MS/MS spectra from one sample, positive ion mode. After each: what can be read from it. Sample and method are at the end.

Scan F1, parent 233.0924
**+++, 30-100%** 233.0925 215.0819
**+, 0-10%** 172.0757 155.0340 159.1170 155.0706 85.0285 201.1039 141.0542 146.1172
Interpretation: C12H13N2O3+; most likely C12H12N2O3 as [M+H]+. No structure assigned. (p = 0.83). tR 3.3 min.
Chance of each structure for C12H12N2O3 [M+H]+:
- nalidixic acid, CCn1cc(C(=O)O)c(=O)c2ccc(C)nc21: 25%
- COc1ccc2nc3n(c(=O)c2c1)CCC3O: 7%
- none of these: 68%
Peak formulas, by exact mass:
- 172.0757 C11H10NO+ loss of CH3NO2
- 215.0819 C12H11N2O2+ loss of H2O
- 233.0925 C12H13N2O3+ (precursor)

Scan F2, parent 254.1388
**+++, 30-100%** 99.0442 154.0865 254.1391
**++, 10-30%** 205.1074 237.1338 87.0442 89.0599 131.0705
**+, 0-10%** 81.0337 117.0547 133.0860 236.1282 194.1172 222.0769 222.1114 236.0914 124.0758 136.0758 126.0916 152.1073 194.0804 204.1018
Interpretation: Composition C13H20NO4+; not identified further. (p = 0.97). tR 3.4 min.
Peak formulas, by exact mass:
- 81.0337 C5H5O+
- 87.0442 C4H7O2+
- 89.0599 C4H9O2+
- 99.0442 C5H7O2+
- 117.0547 C5H9O3+
- 131.0705 C6H11O3+
- 133.0860 C6H13O3+
- 154.0865 C8H12NO2+
- 194.1172 C11H16NO2+ loss of C2H4O2
- 236.1282 C13H18NO3+ loss of H2O
- 254.1391 C13H20NO4+ (precursor)

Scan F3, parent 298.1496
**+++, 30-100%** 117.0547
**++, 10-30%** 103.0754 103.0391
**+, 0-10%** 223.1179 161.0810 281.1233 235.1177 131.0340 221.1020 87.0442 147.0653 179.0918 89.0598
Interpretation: Composition C11H24NO8+; not identified further. Class: Carboxylic acids and derivatives. (p = 1.00). tR 3.4 min.
Peak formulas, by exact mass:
- 103.0391 C4H7O3+
- 103.0754 C5H11O2+
- 117.0547 C5H9O3+
- 161.0810 C7H13O4+
- 223.1179 C9H19O6+ loss of C2H5NO2
- 235.1177 C10H19O6+ loss of CH5NO2
- 281.1233 C11H21O8+ loss of NH3

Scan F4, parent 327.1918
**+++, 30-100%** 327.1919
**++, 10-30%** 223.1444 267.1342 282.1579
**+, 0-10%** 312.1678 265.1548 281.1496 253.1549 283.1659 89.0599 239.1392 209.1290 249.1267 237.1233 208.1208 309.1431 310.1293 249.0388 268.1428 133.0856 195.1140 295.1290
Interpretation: Ion formula probably C16H27N2O5+. (p = 0.62). tR 3.5 min.
Peak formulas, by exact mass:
- 89.0599 C4H9O2+
- 133.0856 C6H13O3+
- 195.1140 C10H15N2O2+
- 208.1208 C11H16N2O2+•
- 209.1290 C11H17N2O2+
- 223.1444 C12H19N2O2+
- 237.1233 C12H17N2O3+ loss of C4H10O2
- 239.1392 C12H19N2O3+ loss of C4H8O2
- 253.1549 C13H21N2O3+ loss of C3H6O2
- 265.1548 C14H21N2O3+ loss of C2H6O2
- 267.1342 C13H19N2O4+ loss of C3H8O
- 281.1496 C14H21N2O4+ loss of C2H6O
- 282.1579 C14H22N2O4+•
- 283.1659 C14H23N2O4+ loss of C2H4O
- 312.1678 C15H24N2O5+•
- 327.1919 C16H27N2O5+ (precursor)

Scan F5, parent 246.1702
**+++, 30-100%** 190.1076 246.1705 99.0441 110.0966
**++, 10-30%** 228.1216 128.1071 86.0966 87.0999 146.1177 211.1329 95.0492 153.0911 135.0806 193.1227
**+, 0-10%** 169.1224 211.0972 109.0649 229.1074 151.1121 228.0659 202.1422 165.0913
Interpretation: Composition C12H24NO4+; not identified further. (p = 0.92). tR 3.5 min.
Peak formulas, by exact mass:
- 86.0966 C5H12N+
- 95.0492 C6H7O+
- 99.0441 C5H7O2+
- 109.0649 C7H9O+
- 110.0966 C7H12N+
- 128.1071 C7H14NO+
- 135.0806 C9H11O+
- 146.1177 C7H16NO2+
- 151.1121 C10H15O+ loss of C2H9NO3
- 153.0911 C9H13O2+ loss of C3H11NO2
- 165.0913 C10H13O2+ loss of C2H11NO2
- 169.1224 C10H17O2+ loss of C2H7NO2
- 190.1076 C8H16NO4+ loss of C4H8
- 193.1227 C12H17O2+ loss of 2 H2O + NH3
- 211.1329 C12H19O3+ loss of H2O + NH3
- 246.1705 C12H24NO4+ (precursor)

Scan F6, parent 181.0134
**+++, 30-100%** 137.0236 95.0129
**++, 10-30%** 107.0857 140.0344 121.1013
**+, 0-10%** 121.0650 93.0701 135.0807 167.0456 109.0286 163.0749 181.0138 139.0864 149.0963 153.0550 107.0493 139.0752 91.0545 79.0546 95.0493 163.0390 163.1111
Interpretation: Composition C8H5O5+; not identified further. This ion alone may not settle the call. (p = 0.93). tR 3.5 min.
Peak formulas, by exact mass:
- 95.0129 C5H3O2+ loss of C3H2O3
- 109.0286 C6H5O2+ loss of C2O3
- 137.0236 C7H5O3+ loss of CO2
- 181.0138 C8H5O5+ (precursor)

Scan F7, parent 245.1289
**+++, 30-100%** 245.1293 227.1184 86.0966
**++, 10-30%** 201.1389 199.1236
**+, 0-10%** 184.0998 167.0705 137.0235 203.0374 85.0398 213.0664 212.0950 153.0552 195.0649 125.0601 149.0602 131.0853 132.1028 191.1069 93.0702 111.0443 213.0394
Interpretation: Composition C14H17N2O2+; not identified further. (p = 1.00). tR 3.5 min.
Peak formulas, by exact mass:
- 85.0398 C3H5N2O+
- 86.0966 C5H12N+
- 184.0998 C12H12N2+•
- 199.1236 C13H15N2+ loss of CH2O2
- 201.1389 C13H17N2+ loss of CO2
- 227.1184 C14H15N2O+ loss of H2O
- 245.1293 C14H17N2O2+ (precursor)

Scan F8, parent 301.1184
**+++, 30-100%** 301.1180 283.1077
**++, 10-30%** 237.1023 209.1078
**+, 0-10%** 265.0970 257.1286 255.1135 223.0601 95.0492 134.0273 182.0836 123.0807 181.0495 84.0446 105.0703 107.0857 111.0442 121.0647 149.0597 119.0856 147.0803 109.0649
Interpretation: Composition C16H17N2O4+; not identified further. (p = 1.00). tR 3.5 min.
Peak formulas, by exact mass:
- 209.1078 C14H13N2+ loss of C2H4O4
- 237.1023 C15H13N2O+ loss of CH2O2 + H2O
- 255.1135 C15H15N2O2+ loss of CH2O2
- 257.1286 C15H17N2O2+ loss of CO2
- 265.0970 C16H13N2O2+ loss of 2 H2O
- 283.1077 C16H15N2O3+ loss of H2O
- 301.1180 C16H17N2O4+ (precursor)

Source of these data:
Source given for the study: environmental samples
Instrument: Q Exactive
Material: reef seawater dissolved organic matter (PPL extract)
Extract: solid-phase extraction (PPL)
Setting: coral reef, Moorea
Title: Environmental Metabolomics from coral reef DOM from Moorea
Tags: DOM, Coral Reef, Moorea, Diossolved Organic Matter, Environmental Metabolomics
